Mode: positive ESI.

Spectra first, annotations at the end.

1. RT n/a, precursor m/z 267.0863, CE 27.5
53.0394|3
69.0343|6 C4H5O+
77.0391|2
79.0549|7 C6H7+
81.0341|6 C5H5O+
85.0290|9 C4H5O2+
95.0496|11 C6H7O+
97.0290|3
105.0339|100 C7H5O+
109.0287|3
123.0442|9 C7H7O2+
127.0390|4
221.0597|2
239.0701|2
2. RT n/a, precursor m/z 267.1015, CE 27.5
165.0697|5 C13H9+
178.0776|38 C14H10+•
179.0845|3
192.0935|2
193.1012|26 C15H13+ loss of C2H2O3
197.0961|4 C14H13O+ loss of C3H2O2
202.0777|9 C16H10+•
203.0853|9 C16H11+ loss of CH2O2 + H2O
205.0637|2
206.0726|8 C15H10O+•
221.0959|71 C16H13O+ loss of CH2O2
222.0994|3
231.0800|3
234.0678|2
239.1064|3 C16H15O2+ loss of CO
249.0909|57 C17H13O2+ loss of H2O
250.0940|2
252.0781|6
267.1014|100 precursor
3. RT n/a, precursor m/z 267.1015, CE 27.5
165.0697|4 C13H9+
178.0776|32 C14H10+•
179.0847|2
193.1012|25 C15H13+ loss of C2H2O3
197.0959|4 C14H13O+ loss of C3H2O2
202.0774|8
203.0854|7 C16H11+ loss of CH2O2 + H2O
206.0725|7
221.0959|77 C16H13O+ loss of CH2O2
222.0993|3
231.0800|3
234.0677|2
239.1063|2 C16H15O2+ loss of CO
249.0908|59 C17H13O2+ loss of H2O
250.0948|2
252.0779|7
267.1014|100 precursor
4. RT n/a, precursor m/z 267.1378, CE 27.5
178.0773|8
179.0853|61 C14H11+ loss of C4H8O2
191.0848|6 C15H11+ loss of C3H8O2
193.1009|3
206.1088|11 C16H14+•
207.0802|100 C15H11O+ loss of C3H8O
208.0874|11
215.0853|5 C17H11+ loss of CH8O2
216.0932|22 C17H12+•
219.0800|6 C16H11O+ loss of C2H8O
221.0965|10 C16H13O+ loss of C2H6O
221.1320|7 C17H17+ loss of CH2O2
224.0829|5
225.0908|23 C15H13O2+ loss of C3H6
231.1164|18 C18H15+ loss of 2 H2O
234.1036|9
249.1271|73 C18H17O+ loss of H2O
250.1301|2
267.1377|10 precursor
5. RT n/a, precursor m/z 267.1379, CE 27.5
178.0775|10 C14H10+•
179.0853|69 C14H11+ loss of C4H8O2
180.0894|2
190.0772|3
191.0852|7 C15H11+ loss of C3H8O2
193.1012|4
206.1089|13 C16H14+•
207.0803|100 C15H11O+ loss of C3H8O
208.0875|14
209.0953|3
215.0855|5 C17H11+ loss of CH8O2
216.0932|24 C17H12+•
219.0800|7 C16H11O+ loss of C2H8O
221.0962|11 C16H13O+ loss of C2H6O
221.1317|7
224.0830|4
225.0908|21 C15H13O2+ loss of C3H6
231.1166|15 C18H15+ loss of 2 H2O
234.1036|11 C17H14O+•
249.1271|68 C18H17O+ loss of H2O
250.1304|3
267.1377|9 precursor
6. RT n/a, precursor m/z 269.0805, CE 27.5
176.0617|4
177.0695|5 C14H9+ loss of C2H4O4
205.0647|20 C15H9O+ loss of CH2O2 + H2O
223.0752|100 C15H11O2+ loss of CH2O2
224.0783|4
233.0595|18 C16H9O2+ loss of 2 H2O
251.0701|82 C16H11O3+ loss of H2O
252.0735|3
269.0806|10 precursor
7. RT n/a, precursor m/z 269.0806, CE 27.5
176.0617|4
177.0698|5 C14H9+ loss of C2H4O4
205.0647|20 C15H9O+ loss of CH2O2 + H2O
223.0752|100 C15H11O2+ loss of CH2O2
224.0785|4
233.0597|17 C16H9O2+ loss of 2 H2O
251.0701|83 C16H11O3+ loss of H2O
252.0741|3
269.0801|9 precursor
8. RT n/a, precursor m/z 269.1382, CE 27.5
67.0549|15 C5H7+
79.0549|20 C6H7+
81.0705|27 C6H9+
83.0498|13 C5H7O+
85.0654|16 C5H9O+
91.0548|15 C7H7+
93.0704|22 C7H9+
95.0860|15 C7H11+
97.0653|12 C6H9O+
105.0704|20 C8H9+
107.0858|17 C8H11+
109.0650|13 C7H9O+
121.0650|15 C8H9O+
125.0599|15 C7H9O2+
145.1014|40 C11H13+
163.1116|100 C11H15O+
173.0956|25 C12H13O+ loss of C2H8O4
187.1114|21 C13H15O+ loss of CH6O4
191.1066|16 C12H15O2+ loss of C2H6O3
215.1071|15 C14H15O2+ loss of 3 H2O
223.0746|29
251.0695|27
9. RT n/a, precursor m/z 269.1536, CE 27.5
165.0698|6 C13H9+
166.0778|7 C13H10+•
179.0856|3 C14H11+ loss of C4H10O2
180.0930|3
181.1011|22 C14H13+ loss of C4H8O2
191.0854|8 C15H11+ loss of C3H10O2
193.0646|3
193.1012|5 C15H13+ loss of C3H8O2
194.0725|5 C14H10O+•
195.0799|3 C14H11O+ loss of C4H10O
208.0882|7 C15H12O+•
208.1245|4
209.0959|47 C15H13O+ loss of C3H8O
211.0752|10 C14H11O2+ loss of C4H10
223.1126|4 C16H15O+ loss of C2H6O
223.1476|9 C17H19+ loss of CH2O2
226.0986|23 C15H14O2+•
227.1063|9 C15H15O2+ loss of C3H6
236.1196|5
240.1142|3
251.1429|26 C18H19O+ loss of H2O
269.1532|100 precursor
10. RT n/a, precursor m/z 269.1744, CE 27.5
55.0550|24 C4H7+
57.0343|35 C3H5O+
67.0550|85 C5H7+
69.0706|31 C5H9+
79.0548|43 C6H7+
81.0705|100 C6H9+
83.0860|22 C6H11+
91.0548|23 C7H7+
93.0703|76 C7H9+
95.0860|25 C7H11+
97.0651|15 C6H9O+
105.0703|11 C8H9+
107.0858|36 C8H11+
111.0807|10 C7H11O+
117.0700|10 C9H9+
121.1012|27 C9H13+
135.1168|15 C10H15+
149.1323|67 C11H17+
159.1165|25 C12H15+
177.1272|12 C12H17O+ loss of C3H8O3
195.1384|16 C12H19O2+ loss of C3H6O2
269.1746|56 precursor
11. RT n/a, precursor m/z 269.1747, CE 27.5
55.0551|19 C4H7+
57.0343|39 C3H5O+
67.0550|79 C5H7+
69.0706|35 C5H9+
79.0549|46 C6H7+
81.0705|100 C6H9+
83.0498|12 C5H7O+
83.0861|18 C6H11+
91.0548|21 C7H7+
93.0704|73 C7H9+
95.0860|29 C7H11+
97.0652|14 C6H9O+
107.0859|41 C8H11+
111.0808|10 C7H11O+
121.1013|27 C9H13+
131.0855|11 C10H11+
135.1168|12 C10H15+
149.1324|61 C11H17+
159.1169|22 C12H15+
177.1273|10 C12H17O+ loss of C3H8O3
195.1377|13 C12H19O2+ loss of C3H6O2
269.1747|41 precursor
12. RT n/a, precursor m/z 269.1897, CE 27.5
105.0703|5 C8H9+
143.0855|7 C11H11+
145.1011|35 C11H13+
156.0933|8 C12H12+•
167.0856|5 C13H11+
169.1012|8 C13H13+
171.0804|19 C12H11O+ loss of C7H14
171.1167|12 C13H15+ loss of C6H10O
181.1010|5 C14H13+ loss of C5H12O
183.1165|6 C14H15+ loss of C5H10O
184.0882|9 C13H12O+•
185.0961|5 C13H13O+ loss of C6H12
185.1324|6 C14H17+ loss of C5H8O
197.1321|5 C15H17+ loss of C4H8O
198.1041|5 C14H14O+•
199.1117|35 C14H15O+ loss of C5H10
209.1324|19 C16H17+ loss of C3H8O
211.1479|10 C16H19+ loss of C3H6O
213.1273|41 C15H17O+ loss of C4H8
227.1429|9 C16H19O+ loss of C3H6
251.1791|13 C19H23+ loss of H2O
269.1898|100 precursor
13. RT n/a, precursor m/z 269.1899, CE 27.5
104.9926|6
143.0854|7 C11H11+
145.1011|33 C11H13+
156.0930|7 C12H12+•
167.0856|6 C13H11+
169.1010|8 C13H13+
171.0805|17 C12H11O+ loss of C7H14
171.1166|10 C13H15+ loss of C6H10O
181.1008|6 C14H13+ loss of C5H12O
183.1166|7 C14H15+ loss of C5H10O
184.0881|10 C13H12O+•
185.1324|6 C14H17+ loss of C5H8O
195.1171|5 C15H15+ loss of C4H10O
198.1033|5 C14H14O+•
199.1116|36 C14H15O+ loss of C5H10
209.1322|19 C16H17+ loss of C3H8O
211.1479|11 C16H19+ loss of C3H6O
213.1272|40 C15H17O+ loss of C4H8
217.1222|6
227.1431|9 C16H19O+ loss of C3H6
251.1795|11 C19H23+ loss of H2O
269.1896|100 precursor
14. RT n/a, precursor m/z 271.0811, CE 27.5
53.0394|22
55.0186|2
57.0342|3 C3H5O+
69.0343|40 C4H5O+
71.0498|11
73.0291|27
81.0341|37 C5H5O+
85.0290|14 C4H5O2+
87.0446|5
97.0288|28 C5H5O2+
99.0445|71 C5H7O2+
103.0393|7
109.0287|88 C6H5O2+
127.0390|100 C6H7O3+
145.0495|6 C6H9O4+
169.0492|2
225.1269|2
253.1226|4
271.0813|9 precursor
15. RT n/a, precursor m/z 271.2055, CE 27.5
55.0551|2 C4H7+
67.0549|2 C5H7+
69.0706|3 C5H9+
81.0705|7 C6H9+
93.0705|2 C7H9+
95.0859|3 C7H11+
107.0858|1 C8H11+
109.1014|1 C8H13+
121.0649|10 C8H9O+
121.1012|1 C9H13+
123.1168|2 C9H15+
135.0804|3 C9H11O+
147.0803|4 C10H11O+
148.0881|4 C10H12O+•
149.0960|3 C10H13O+
159.0804|2 C11H11O+
161.0960|6 C11H13O+
173.0962|2 C12H13O+ loss of C7H14
175.1116|2 C12H15O+ loss of C7H12
187.1116|3 C13H15O+ loss of C6H12
201.1272|1 C14H17O+ loss of C5H10
271.2053|100 precursor
16. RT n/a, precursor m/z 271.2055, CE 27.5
147.0802|2
149.0961|100 C10H13O+
150.0997|2
271.2055|47 precursor
17. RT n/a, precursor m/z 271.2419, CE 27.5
67.0551|9 C5H7+
69.0706|14 C5H9+
81.0705|24 C6H9+
93.0704|8 C7H9+
95.0860|33 C7H11+
105.0703|11 C8H9+
107.0858|18 C8H11+
109.1015|21 C8H13+
119.0856|16 C9H11+
121.1013|11 C9H13+
133.1011|13 C10H13+
145.1012|12 C11H13+
147.1166|10 C11H15+
159.1168|15 C12H15+
161.1326|11 C12H17+
163.1480|19 C12H19+
173.1327|8 C13H17+ loss of C7H14
175.1481|10 C13H19+ loss of C7H12
189.1640|9 C14H21+ loss of C6H10
201.1635|20 C15H21+ loss of C5H10
215.1793|15 C16H23+ loss of C4H8
271.2417|100 precursor
18. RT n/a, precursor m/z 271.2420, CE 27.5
69.0706|10 C5H9+
81.0705|22 C6H9+
93.0703|10 C7H9+
95.0860|25 C7H11+
105.0702|8 C8H9+
107.0859|15 C8H11+
109.1014|23 C8H13+
119.0856|13 C9H11+
121.1013|11 C9H13+
133.1012|12 C10H13+
145.1010|13 C11H13+
147.1168|9 C11H15+
149.1325|10 C11H17+
159.1168|12 C12H15+
161.1324|9 C12H17+
163.1480|16 C12H19+
173.1325|10 C13H17+ loss of C7H14
175.1482|9 C13H19+ loss of C7H12
189.1636|9 C14H21+ loss of C6H10
201.1637|18 C15H21+ loss of C5H10
215.1790|14 C16H23+ loss of C4H8
271.2417|100 precursor
19. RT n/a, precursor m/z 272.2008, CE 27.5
57.0707|1
58.0659|1
118.0654|1
132.0808|3 C9H10N+
144.0805|1
157.0884|1
158.0963|7 C11H12N+
159.1042|1
171.1039|1
172.1118|5 C12H14N+
173.1196|3
174.1277|26 C12H16N+ loss of C6H10O
184.1116|5 C13H14N+ loss of C5H12O
185.1199|1
186.1274|1
197.1322|2 C15H17+ loss of C3H9NO
198.1278|9 C14H16N+ loss of C4H10O
199.1353|32 C14H17N+•
200.1431|11 C14H18N+ loss of C4H8O
214.1589|40 C15H20N+ loss of C3H6O
215.1665|14 C15H21N+•
272.2006|100 precursor
20. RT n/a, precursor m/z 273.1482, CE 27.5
55.0551|20 C4H7+
83.0498|36 C5H7O+
91.0547|41 C7H7+
103.0545|3
105.0703|17 C8H9+
115.0545|20 C9H7+
116.0622|4
117.0701|100 C9H9+
119.0492|7 C8H7O+
128.0621|10 C10H8+•
129.0700|18 C10H9+
130.0778|14 C10H10+•
131.0856|28 C10H11+
143.0854|7 C11H11+
145.0647|3
145.1010|36 C11H13+
153.0697|7 C12H9+
154.0774|5
155.0854|17 C12H11+
158.0725|3
173.0960|53 C12H13O+
273.1477|3 precursor
21. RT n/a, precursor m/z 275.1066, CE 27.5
189.0697|22 C15H9+ loss of C4H6O2
190.0757|2
193.1011|5 C15H13+ loss of C4H2O2
202.0769|3
203.0854|15 C16H11+ loss of C3H4O2
204.0933|53 C16H12+•
205.0979|2
219.1167|39 C17H15+ loss of C2O2
229.1010|6 C18H13+ loss of CH2O2
231.0802|2
232.0881|24 C17H12O+•
247.1116|79 C18H15O+ loss of CO
248.1153|3
259.0748|2
260.0829|5
275.1064|100 precursor
22. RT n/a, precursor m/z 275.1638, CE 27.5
57.0707|11 C4H9+
67.0551|3
91.0548|32 C7H7+
103.0545|2
105.0702|15 C8H9+
115.0544|15 C9H7+
116.0624|5
117.0701|100 C9H9+
119.0495|5 C8H7O+
128.0622|8
129.0700|13 C10H9+
130.0777|11 C10H10+•
131.0856|19 C10H11+
143.0856|6 C11H11+
145.0647|2
145.1012|28 C11H13+
153.0695|5
155.0854|11 C12H11+
158.0732|2
173.0961|46 C12H13O+
191.1068|3
275.1644|3 precursor
23. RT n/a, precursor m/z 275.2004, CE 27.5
55.0187|19 C3H3O+
55.0551|22 C4H7+
67.0550|25 C5H7+
69.0706|16 C5H9+
79.0549|32 C6H7+
81.0705|49 C6H9+
91.0548|64 C7H7+
93.0704|24 C7H9+
95.0497|9 C6H7O+
95.0861|17 C7H11+
97.0653|20 C6H9O+
105.0703|100 C8H9+
107.0860|17 C8H11+
117.0702|13 C9H9+
119.0857|47 C9H11+
131.0855|20 C10H11+
133.1012|56 C10H13+
145.1012|17 C11H13+
147.1168|24 C11H15+
159.1167|11 C12H15+
257.1892|8
275.2005|88 precursor
24. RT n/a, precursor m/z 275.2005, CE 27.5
55.0550|13 C4H7+
67.0549|18 C5H7+
69.0706|9 C5H9+
79.0548|18 C6H7+
81.0705|18 C6H9+
91.0547|39 C7H7+
93.0703|18 C7H9+
95.0860|11 C7H11+
105.0702|57 C8H9+
107.0858|14 C8H11+
109.1015|6 C8H13+
117.0699|9 C9H9+
119.0857|34 C9H11+
121.1014|7 C9H13+
131.0856|15 C10H11+
133.1011|33 C10H13+
145.1011|14 C11H13+
147.1167|22 C11H15+
159.1166|8 C12H15+
161.1324|6 C12H17+
257.1896|8 C18H25O+ loss of H2O
275.2002|100 precursor
25. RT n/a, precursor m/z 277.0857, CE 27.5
169.0646|4 C12H9O+
178.0776|46 C14H10+•
179.0827|2
192.0927|2
193.1011|25 C15H13+ loss of C3O3
202.0779|4
203.0851|8 C16H11+ loss of C2H2O3
206.0725|4
221.0958|10 C16H13O+ loss of C2O2
231.0800|7 C17H11O+ loss of CH2O2
234.0673|10 C16H10O2+•
249.0908|72 C17H13O2+ loss of CO
250.0947|2
262.0624|3
277.0856|100 precursor

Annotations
1 (267.0863): The ion is C13H15O6+. Likely class: Benzene and substituted derivatives.
Structure candidates, most likely first: vacciniin, O=C(OCC1OC(O)C(O)C(O)C1O)c1ccccc1 as [M+H-H2O]+ (42%); O=C(OC1C(CO)OC(O)C(O)C1O)c1ccccc1 as [M+H-H2O]+ (4%); O=C(OC1C(O)C2COC(O2)C1O)c1ccccc1 as [M+H]+ (3%); O=C(OC1C2OCC(O2)C(O)C1O)c1ccccc1 as [M+H]+ (3%); O=C(OC1C2COC(O2)C(O)C1O)c1ccccc1 as [M+H]+ (3%); not listed (45%)
2 (267.1015): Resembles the [M+H]+ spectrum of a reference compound (C=C1COc2c1c(O)c(O)c1c2ccc2c(C)cccc21, m/z 279.1016); the precursor differs by -C. That gives C17H14O3 ([M+H]+).
3 (267.1015): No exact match. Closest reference: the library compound, C=C1COc2c1c(O)c(O)c1c2ccc2c(C)cccc21 ([M+H]+ 279.1016), shifted by -12.0000 (-C). Ion C17H15O3+, neutral C17H14O3. The scaffold is a hypothesis.
4 (267.1378): Likely formula C18H18O2 ([M+H]+, ion C18H19O2+).
5 (267.1379): Likely formula C18H18O2 ([M+H]+, ion C18H19O2+).
6 (269.0805): Likely formula C16H12O4 ([M+H]+, ion C16H13O4+).
Structure candidates for C16H12O4 [M+H]+, most likely first: 6-(3,4-dihydroxyphenyl)naphthalene-2,3-diol, Oc1ccc(-c2ccc3cc(O)c(O)cc3c2)cc1O (34%); Oc1cc2c(cc1O)=CC=c1cc(O)c(O)cc1=CC=2 (17%); 6-(3,4-dihydroxyphenyl)naphthalene-1,2-diol, Oc1ccc(-c2ccc3c(O)c(O)ccc3c2)cc1O (5%); 6-(2,3-dihydroxyphenyl)naphthalene-1,2-diol, Oc1cccc(-c2ccc3c(O)c(O)ccc3c2)c1O (4%); not listed (40%)
7 (269.0806): Likely formula C16H12O4 ([M+H]+, ion C16H13O4+).
Structure candidates for C16H12O4 [M+H]+, most likely first: 6-(3,4-dihydroxyphenyl)naphthalene-2,3-diol, Oc1ccc(-c2ccc3cc(O)c(O)cc3c2)cc1O (34%); Oc1cc2c(cc1O)=CC=c1cc(O)c(O)cc1=CC=2 (17%); 6-(3,4-dihydroxyphenyl)naphthalene-1,2-diol, Oc1ccc(-c2ccc3c(O)c(O)ccc3c2)cc1O (5%); 6-(2,3-dihydroxyphenyl)naphthalene-1,2-diol, Oc1cccc(-c2ccc3c(O)c(O)ccc3c2)c1O (4%); not listed (40%)
8 (269.1382): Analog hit: Dihydroartemisinin | CC1CCC2C(C)C(O)OC3OC4(C)CCC1C32OO4 | [M+H-H2O]+ | delta +1.9793 | +O -CH2. That gives C14H21O5+. Treat the relationship as a lead only.
9 (269.1536): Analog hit: Miltirone | CC(C)C1=Cc2ccc3c(c2C(=O)C1=O)CCCC3(C)C | [M+H]+ | delta -14.0157 | -CH2. So [M+H]+ of C18H20O2. Reads as one CH2 fewer (demethylated form or lower homolog). The scaffold is a hypothesis.
10 (269.1744): The ion is C15H25O4+.
11 (269.1747): The ion is C15H25O4+.
12 (269.1897): The ion is C19H25O+.
13 (269.1899): The ion is C19H25O+.
14 (271.0811): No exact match. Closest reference: 4,6-O-Benzylidene-D-glucopyranose, OC1OC2COC(c3ccccc3)OC2C(O)C1O ([M+H]+ 269.1020), shifted by +1.9793 (+O -CH2). Ion C12H15O7+, neutral C12H14O7. The scaffold is a hypothesis.
15 (271.2055): The ion is C19H27O+.
16 (271.2055): The ion is C19H27O+.
17 (271.2419): The ion is C20H31+.
18 (271.2420): The ion is C20H31+.
19 (272.2008): Tentative composition C18H26NO+.
20 (273.1482): The ion is C17H21O3+.
21 (275.1066): The ion is C19H15O2+.
22 (275.1638): The ion is C17H23O3+.
23 (275.2004): The ion is C18H27O2+. Likely class: Fatty Acyls.
24 (275.2005): The ion is C18H27O2+. Likely class: Fatty Acyls.
25 (277.0857): Likely formula C18H12O3 ([M+H]+, ion C18H13O3+). Likely class: Prenol lipids.
Structure candidates for C18H12O3 [M+H]+, most likely first: Tanshinone I, Cc1coc2c1C(=O)C(=O)c1c-2ccc2c(C)cccc12 (13%); not listed (87%)
